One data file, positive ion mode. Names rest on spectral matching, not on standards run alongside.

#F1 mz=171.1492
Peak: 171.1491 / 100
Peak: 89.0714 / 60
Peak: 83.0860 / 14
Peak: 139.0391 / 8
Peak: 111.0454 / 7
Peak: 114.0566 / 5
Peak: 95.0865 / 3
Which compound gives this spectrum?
C9H19N2O+; most likely C9H18N2O as [M+H]+. No structure assigned. Confidence 0.90. Observed at 0.3 min.
Possible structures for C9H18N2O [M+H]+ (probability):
0.25 3-Cyclohexyl-1,1-dimethylurea, CN(C)C(=O)NC1CCCCC1
0.05 1-Cyclohexyl-3-ethylurea, CCNC(=O)NC1CCCCC1
0.70 something else
Peaks:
83.0860 = C6H11+ (loss of C3H8N2O)
89.0714 = C3H9N2O+ (loss of C6H10)
95.0865 = C7H11+ (loss of C2H8N2O)
171.1491 = precursor

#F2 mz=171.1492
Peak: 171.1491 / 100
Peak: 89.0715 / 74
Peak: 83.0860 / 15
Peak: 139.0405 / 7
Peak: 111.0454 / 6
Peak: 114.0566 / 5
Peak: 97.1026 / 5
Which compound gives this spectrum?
C9H19N2O+; most likely C9H18N2O as [M+H]+. No structure assigned. Confidence 0.90. Observed at 0.4 min.
Possible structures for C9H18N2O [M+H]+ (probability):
0.25 3-Cyclohexyl-1,1-dimethylurea, CN(C)C(=O)NC1CCCCC1
0.05 1-Cyclohexyl-3-ethylurea, CCNC(=O)NC1CCCCC1
0.70 something else
Peaks:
83.0860 = C6H11+ (loss of C3H8N2O)
89.0715 = C3H9N2O+ (loss of C6H10)
171.1491 = precursor

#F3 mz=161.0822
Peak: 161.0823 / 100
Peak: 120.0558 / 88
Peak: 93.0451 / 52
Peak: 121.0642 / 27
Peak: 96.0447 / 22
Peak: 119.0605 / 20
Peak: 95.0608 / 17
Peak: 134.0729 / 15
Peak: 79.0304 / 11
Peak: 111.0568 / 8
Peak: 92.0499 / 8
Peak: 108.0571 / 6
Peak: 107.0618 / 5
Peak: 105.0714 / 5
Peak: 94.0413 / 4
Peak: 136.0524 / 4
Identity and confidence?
Composition C8H9N4+; not identified further. Confidence 0.97. Observed at 0.5 min.
Peaks:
92.0499 = C6H6N+ (loss of C2H3N3)
93.0451 = C5H5N2+ (loss of C3H4N2)
95.0608 = C5H7N2+ (loss of C3H2N2)
119.0605 = C7H7N2+ (loss of CH2N2)
120.0558 = C6H6N3+ (loss of C2H3N)
121.0642 = C6H7N3+•
161.0823 = precursor

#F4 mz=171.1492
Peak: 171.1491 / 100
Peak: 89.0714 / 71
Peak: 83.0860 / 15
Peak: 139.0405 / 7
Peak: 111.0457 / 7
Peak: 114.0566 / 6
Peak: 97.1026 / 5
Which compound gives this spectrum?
C9H19N2O+; most likely C9H18N2O as [M+H]+. No structure assigned. Confidence 0.90. Observed at 0.5 min.
Possible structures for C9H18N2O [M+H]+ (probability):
0.25 3-Cyclohexyl-1,1-dimethylurea, CN(C)C(=O)NC1CCCCC1
0.05 1-Cyclohexyl-3-ethylurea, CCNC(=O)NC1CCCCC1
0.70 something else
Peaks:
83.0860 = C6H11+ (loss of C3H8N2O)
89.0714 = C3H9N2O+ (loss of C6H10)
171.1491 = precursor

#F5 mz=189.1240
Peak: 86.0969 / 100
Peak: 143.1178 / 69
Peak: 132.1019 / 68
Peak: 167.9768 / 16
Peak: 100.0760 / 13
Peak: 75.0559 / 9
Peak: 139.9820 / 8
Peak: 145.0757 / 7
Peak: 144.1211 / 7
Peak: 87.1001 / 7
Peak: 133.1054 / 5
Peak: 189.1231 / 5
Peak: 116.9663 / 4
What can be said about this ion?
C8H17N2O3+; most likely C8H16N2O3 as [M+H]+. No structure assigned. Class: Carboxylic acids and derivatives. Confidence 0.97. Observed at 0.5 min.
Possible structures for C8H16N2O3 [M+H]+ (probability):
0.34 Gly-Leu, CC(C)CC(NC(=O)CN)C(=O)O
0.08 Gly-Ile, CCC(C)C(NC(=O)CN)C(=O)O
0.58 something else
Peaks:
75.0559 = C2H7N2O+
86.0969 = C5H12N+
100.0760 = C5H10NO+ (loss of C3H7NO2)
132.1019 = C6H14NO2+ (loss of C2H3NO)
143.1178 = C7H15N2O+ (loss of CH2O2)
189.1231 = precursor

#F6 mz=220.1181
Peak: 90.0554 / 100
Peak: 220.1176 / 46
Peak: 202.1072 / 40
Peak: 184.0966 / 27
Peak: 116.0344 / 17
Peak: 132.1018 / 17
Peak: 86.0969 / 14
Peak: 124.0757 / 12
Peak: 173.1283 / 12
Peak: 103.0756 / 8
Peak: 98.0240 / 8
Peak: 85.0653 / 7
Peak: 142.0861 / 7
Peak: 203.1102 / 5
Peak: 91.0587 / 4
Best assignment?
Neutral formula C9H17NO5 ([M+H]+); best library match pantothenic acid, SMILES CC(C)(CO)C(O)C(=O)NCCC(=O)O. (Organooxygen compounds). Observed at 0.5 min.
Peaks:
85.0653 = C5H9O+
86.0969 = C5H12N+
90.0554 = C3H8NO2+
98.0240 = C4H4NO2+
103.0756 = C5H11O2+
116.0344 = C4H6NO3+
124.0757 = C7H10NO+ (loss of C2H8O4)
142.0861 = C7H12NO2+ (loss of C2H6O3)
184.0966 = C9H14NO3+ (loss of 2 H2O)
202.1072 = C9H16NO4+ (loss of H2O)
220.1176 = precursor

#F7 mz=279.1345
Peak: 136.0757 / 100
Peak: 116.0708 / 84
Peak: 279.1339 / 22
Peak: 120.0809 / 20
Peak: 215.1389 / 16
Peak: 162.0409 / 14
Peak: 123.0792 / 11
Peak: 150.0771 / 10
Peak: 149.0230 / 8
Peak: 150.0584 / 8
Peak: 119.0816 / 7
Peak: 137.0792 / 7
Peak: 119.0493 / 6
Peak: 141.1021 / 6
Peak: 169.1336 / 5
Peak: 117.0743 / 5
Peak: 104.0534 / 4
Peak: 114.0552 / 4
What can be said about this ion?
Formula C14H18N2O4, ion [M+H]+. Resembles tyrosyl-proline (NC(Cc1ccc(O)cc1)C(=O)N1CCCC1C(=O)O) but not peak for peak; possibly an isomer. (Carboxylic acids and derivatives). Observed at 0.5 min.
Peaks:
114.0552 = C5H8NO2+
116.0708 = C5H10NO2+
119.0493 = C8H7O+
120.0809 = C8H10N+
136.0757 = C8H10NO+
149.0230 = C8H5O3+
279.1339 = precursor

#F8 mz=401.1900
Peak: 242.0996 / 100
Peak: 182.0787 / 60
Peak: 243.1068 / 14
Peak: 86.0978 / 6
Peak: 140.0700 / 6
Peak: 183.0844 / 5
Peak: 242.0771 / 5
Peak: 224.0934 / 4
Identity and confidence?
Not annotated. Observed at 0.6 min.

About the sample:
Species named by the depositors: Homo sapiens
Mass spectrometer: Q Exactive
Preparation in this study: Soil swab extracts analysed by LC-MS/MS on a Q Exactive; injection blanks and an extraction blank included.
Run details: setting: pine forest; time: 10 days since placement; material: soil beneath corpse left hip; treatment: corpse decomposition; health: post rupture
Title: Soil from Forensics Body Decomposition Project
